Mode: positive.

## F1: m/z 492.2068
Low, <10% | 70.065 [C4H8N+], 84.080 [C5H10N+], 86.096 [C5H12N+], 97.028 [C5H5O2+], 138.052 [C5H9NNaO2+], 169.057, 222.084 [C8H13N3NaO3+], 224.953, 236.098 [C6H14N5O5+], 262.079, 363.162, 365.146, 377.143 [C15H22N4NaO6+ loss of C5H9NO2], 379.158 [C15H24N4NaO6+ loss of C5H7NO2], 462.193, 474.197 [C20H29N5NaO7+ loss of H2O]
Mid, 10-30% | 136.061, 234.084 [C9H13N3NaO3+], 235.105 [C10H16N2NaO3+], 298.101 [C10H17N3NaO6+ loss of C10H14N2O2]
High, 30-70% | 252.095 [C9H15N3NaO4+], 280.090 [C10H15N3NaO5+], 395.154
Top, >70% | 492.206 [C20H31N5NaO8+ precursor]
-> C20H31N5NaO8+; most likely C20H31N5O8 as [M+Na]+. No structure assigned. Likely class: Polypeptides. Confidence 0.99. RT 121 s.
Possible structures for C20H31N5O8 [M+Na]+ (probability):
- CC(=O)NC(CO)C(=O)NC(CCC(N)=O)C(=O)N1CCCC1C(=O)N1CCCC1C(=O)O (in silico) (16%)
- none of these (84%)

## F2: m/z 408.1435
Low, <10% | 70.065 [C4H8N+], 86.060 [C4H8NO+], 129.066 [C5H9N2O2+], 131.016 [C5H7O2S+], 167.082 [C8H11N2O2+], 170.064 [C8H12NOS+], 195.076 [C9H11N2O3+], 213.087 [C9H13N2O4+ loss of C6H13NO4S], 215.085, 223.071 [C10H11N2O4+ loss of C5H15NO4S], 278.114, 279.100 [C10H19N2O5S+ loss of C5H7NO3]
Mid, 10-30% | 102.055 [C4H8NO2+], 122.060 [C7H8NO+], 148.060 [C5H10NO4+], 216.069 [C9H14NO3S+ loss of C6H12N2O5], 241.082 [C10H13N2O5+ loss of C5H13NO3S], 259.092 [C10H15N2O6+ loss of C5H11NO2S], 296.124 [C13H18N3O5+ loss of C2H8O3S], 390.132 [C15H24N3O7S+ loss of H2O]
High, 30-70% | 104.053 [C4H10NS+], 130.050 [C5H8NO3+], 133.032 [C5H9O2S+], 168.066 [C8H10NO3+]
Top, >70% | 84.044 [C4H6NO+], 150.058 [C5H12NO2S+]
-> C15H26N3O8S+; most likely C15H25N3O8S as [M+H]+. No structure assigned. Likely class: Carboxylic acids and derivatives. Confidence 1.00. RT 116 s.
Possible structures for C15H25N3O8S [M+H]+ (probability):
- gamma-Glutamyl-gamma-glutamyl-methionine, CSCCC(NC(=O)CCC(NC(=O)CCC(N)C(=O)O)C(=O)O)C(=O)O (23%)
- CSCCC(NC(=O)CCC(N)C(=O)NC(CCC(=O)O)C(=O)O)C(=O)O (in silico) (3%)
- none of these (74%)

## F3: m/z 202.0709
Low, <10% | 57.033 [C3H5O+ loss of C5H7NO4], 58.065 [C3H8N+ loss of C5H4O5], 67.054 [C5H7+ loss of C3H5NO5], 69.069 [C5H9+ loss of C3H3NO5], 70.065 [C4H8N+ loss of C4H4O5], 73.028 [C3H5O2+ loss of C5H7NO3], 74.023 [C2H4NO2+ loss of C6H8O3], 74.060 [C3H8NO+ loss of C5H4O4], 80.049 [C5H6N+ loss of C3H6O5], 82.065 [C5H8N+ loss of C3H4O5], 84.044 [C4H6NO+ loss of C4H6O4], 85.028 [C4H5O2+ loss of C4H7NO3], 88.075, 98.060 [C5H8NO+ loss of C3H4O4], 102.055 [C4H8NO2+ loss of C4H4O3], 156.065 [C7H10NO3+ loss of CH2O2], 156.138, 202.071 [C8H12NO5+ precursor]
Mid, 10-30% | 55.018 [C3H3O+ loss of C5H9NO4], 96.044 [C5H6NO+ loss of C3H6O4], 100.039 [C4H6NO2+ loss of C4H6O3], 101.023 [C4H5O3+ loss of C4H7NO2], 126.055 [C6H8NO2+ loss of C2H4O3]
High, 30-70% | 56.049 [C3H6N+ loss of C5H6O5], 184.061 [C8H10NO4+ loss of H2O]
Top, >70% | 110.060 [C6H8NO+ loss of C2H4O4], 138.055 [C7H8NO2+ loss of CH2O2 + H2O]
-> The ion is C8H12NO5+. Likely class: Carboxylic acids and derivatives. Confidence 1.00. RT 123 s.

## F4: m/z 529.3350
Low, <10% | 212.175 [C11H22N3O+], 214.126, 254.186 [C13H24N3O2+], 299.208, 341.218 [C16H29N4O4+ loss of C8H16N2O3]
Mid, 10-30% | 129.102 [C6H13N2O+], 189.123 [C8H17N2O3+], 213.123 [C10H17N2O3+], 300.192 [C14H26N3O4+], 529.334 [C24H45N6O7+ precursor]
High, 30-70% | 84.080 [C5H10N+], 126.091 [C7H12NO+]
Top, >70% | 317.218 [C14H29N4O4+]
-> C24H45N6O7+; most likely C24H44N6O7 as [M+H]+. No structure assigned. Likely class: Carboxylic acids and derivatives. Confidence 0.97. RT 120 s.

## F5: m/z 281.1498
Low, <10% | 72.081 [C4H10N+ valine immonium], 120.081
Mid, 10-30% | 91.054 [C7H7+ benzyl/tropylium], 119.049 [C8H7O+ loss of C6H14N2O3]
Top, >70% | 136.076 [C8H10NO+ tyrosine immonium]
-> Level 2: Tyrosyl-Valine | C14H20N2O4 | [M+H]+ | C(NC(=O)C(N)Cc1ccc(O)cc1)(C(=O)O)C(C)C. Compound class: Carboxylic acids and derivatives. RT 118 s.

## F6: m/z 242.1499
Low, <10% | 56.049 [C3H6N+ loss of C8H14N2O3], 67.054, 70.065, 74.060 [C3H8NO+ loss of C8H12N2O2], 84.044 [C4H6NO+ loss of C7H14N2O2], 84.081, 85.028 [C4H5O2+ loss of C7H15N3O], 86.096 [C5H12N+ loss of C6H8N2O3], 95.049 [C6H7O+ loss of C5H13N3O2], 112.075 [C6H10NO+ loss of C5H10N2O2], 122.096 [C8H12N+ loss of C3H8N2O3], 164.082 [C8H10N3O+ loss of C3H10O2], 178.086 [C10H12NO2+ loss of CH8N2O], 196.097 [C10H14NO3+ loss of CH6N2], 196.144 [C10H18N3O+ loss of CH2O2], 210.087, 242.150 [C11H20N3O3+ precursor]
Mid, 10-30% | 111.068, 150.091 [C9H12NO+ loss of C2H8N2O2]
Top, >70% | 83.060 [C4H7N2+ loss of C7H13NO3]
-> C11H20N3O3+; most likely C11H19N3O3 as [M+H]+. No structure assigned. Confidence 0.70. RT 113 s.

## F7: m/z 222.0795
Low, <10% | 57.034 [C3H5O+ loss of C5H11NO3S], 61.011 [C2H5S+ loss of C6H11NO4], 89.006 [C3H5OS+ loss of C5H11NO3], 163.043 [C6H11O3S+ loss of C2H5NO]
Mid, 10-30% | 85.029 [C4H5O2+ loss of C4H11NO2S], 120.048 [C4H10NOS+ loss of C4H6O3]
High, 30-70% | 103.039 [C4H7O3+ loss of C4H9NOS]
Top, >70% | 86.060 [C4H8NO+ loss of C4H8O3S]
-> C8H16NO4S+; most likely C8H15NO4S as [M+H]+. No structure assigned. Confidence 0.90. RT 114 s.
Possible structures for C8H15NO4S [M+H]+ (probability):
- CC(=O)NCCSCCC(O)C(=O)O (in silico) (14%)
- none of these (86%)

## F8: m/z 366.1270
Low, <10% | 72.080 [C4H10N+], 86.096 [C5H12N+], 112.076, 134.097 [C9H12N+], 136.075 [C8H10NO+], 165.102 [C9H13N2O+], 185.092, 202.110, 279.136, 366.123 [C14H21N3NaO7+ precursor]
Mid, 10-30% | 84.044 [C4H6NO+], 84.081 [C5H10N+], 110.071 [C5H8N3+], 138.053 [C5H9NNaO2+], 156.027 [C4H7NNaO4+], 179.079 [C7H12N2NaO2+ loss of C7H9NO5], 269.075 [C9H14N2NaO6+ loss of C5H7NO]
High, 30-70% | 157.097 [C7H13N2O2+], 251.064 [C9H12N2NaO5+ loss of C5H9NO2]
Top, >70% | 70.065 [C4H8N+]
-> The ion is C14H21N3NaO7+. This ion alone may not settle the call. Confidence 0.94. RT 117 s.

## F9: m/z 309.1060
Low, <10% | 70.065 [C4H8N+], 84.044 [C4H6NO+], 84.080 [C5H10N+], 134.096 [C9H12N+ loss of C3H6NNaO6], 180.084
Mid, 10-30% | 194.042 [C7H9NNaO4+ loss of C5H9NO2], 309.107 [C12H18N2NaO6+ precursor]
High, 30-70% | 138.052 [C5H9NNaO2+ loss of C7H9NO4]
Top, >70% | 212.053 [C7H11NNaO5+ loss of C5H7NO]
-> C12H18N2NaO6+; most likely C12H18N2O6 as [M+Na]+. No structure assigned. Likely class: Carboxylic acids and derivatives. Confidence 0.99. RT 120 s.
Possible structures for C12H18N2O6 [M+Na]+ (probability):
- CC(=O)NC(CCC(=O)O)C(=O)N1CCCC1C(=O)O (in silico) (21%)
- none of these (79%)

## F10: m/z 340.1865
Low, <10% | 60.044, 123.091 [C7H11N2+], 128.107 [C7H14NO+], 130.086 [C6H12NO2+], 195.113 [C10H15N2O2+ loss of C6H11NO3], 237.160, 252.170 [C13H22N3O2+ loss of C3H4O3], 254.186, 278.187, 294.182
Mid, 10-30% | 84.081 [C5H10N+], 86.096 [C5H12N+], 110.096 [C7H12N+], 253.154 [C13H21N2O3+ loss of C3H5NO2], 296.197 [C15H26N3O3+ loss of CO2], 298.176 [C14H24N3O4+ loss of C2H2O]
Top, >70% | 169.097 [C8H13N2O2+ loss of C8H13NO3], 340.186 [C16H26N3O5+ precursor]
-> The ion is C16H26N3O5+. Likely class: Carboxylic acids and derivatives. Confidence 0.97. RT 115 s.

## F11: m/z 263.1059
Low, <10% | 88.021 [C3H6NS+ loss of C7H13NO4], 120.048 [C4H10NOS+ loss of C6H9NO3], 134.027
Mid, 10-30% | 98.060 [C5H8NO+ loss of C5H11NO3S]
High, 30-70% | 86.060 [C4H8NO+ loss of C6H11NO3S], 144.066 [C6H10NO3+ loss of C4H9NOS]
Top, >70% | 56.049 [C3H6N+]
-> The ion is C10H19N2O4S+. Likely class: Carboxylic acids and derivatives. Confidence 0.98. RT 122 s.

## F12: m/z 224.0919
Low, <10% | 61.028 [C2H5O2+ loss of C9H9NO2], 79.054 [C6H7+ loss of C5H7NO4], 85.028 [C4H5O2+ loss of C7H9NO2], 91.054 [C7H7+ loss of C4H7NO4], 92.062, 94.065 [C6H8N+ loss of C5H6O4], 105.070 [C8H9+ loss of C3H5NO4], 106.065 [C7H8N+ loss of C4H6O4], 112.039 [C5H6NO2+ loss of C6H8O2], 115.054 [C9H7+ loss of C2H7NO4], 122.060 [C7H8NO+ loss of C4H6O3], 130.065 [C9H8N+ loss of C2H6O4], 131.073, 134.060 [C8H8NO+ loss of C3H6O3], 144.081 [C10H10N+ loss of CH4O4], 150.055 [C8H8NO2+ loss of C3H6O2], 150.091 [C9H12NO+ loss of C2H2O3], 153.041, 178.054, 178.072, 178.087 [C10H12NO2+ loss of CH2O2], 188.071 [C11H10NO2+ loss of 2 H2O], 206.103
Mid, 10-30% | 117.057 [C8H7N+•], 132.081 [C9H10N+ loss of C2H4O4], 160.076 [C10H10NO+ loss of CH2O2 + H2O], 206.081 [C11H12NO3+ loss of H2O]
Top, >70% | 224.092 [C11H14NO4+ precursor]
-> C11H14NO4+; most likely C11H13NO4 as [M+H]+. No structure assigned. Confidence 0.88. RT 116 s.

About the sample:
Source: Amycolatopsis japonicum
MS platform: Orbitrap ID-X
Preparation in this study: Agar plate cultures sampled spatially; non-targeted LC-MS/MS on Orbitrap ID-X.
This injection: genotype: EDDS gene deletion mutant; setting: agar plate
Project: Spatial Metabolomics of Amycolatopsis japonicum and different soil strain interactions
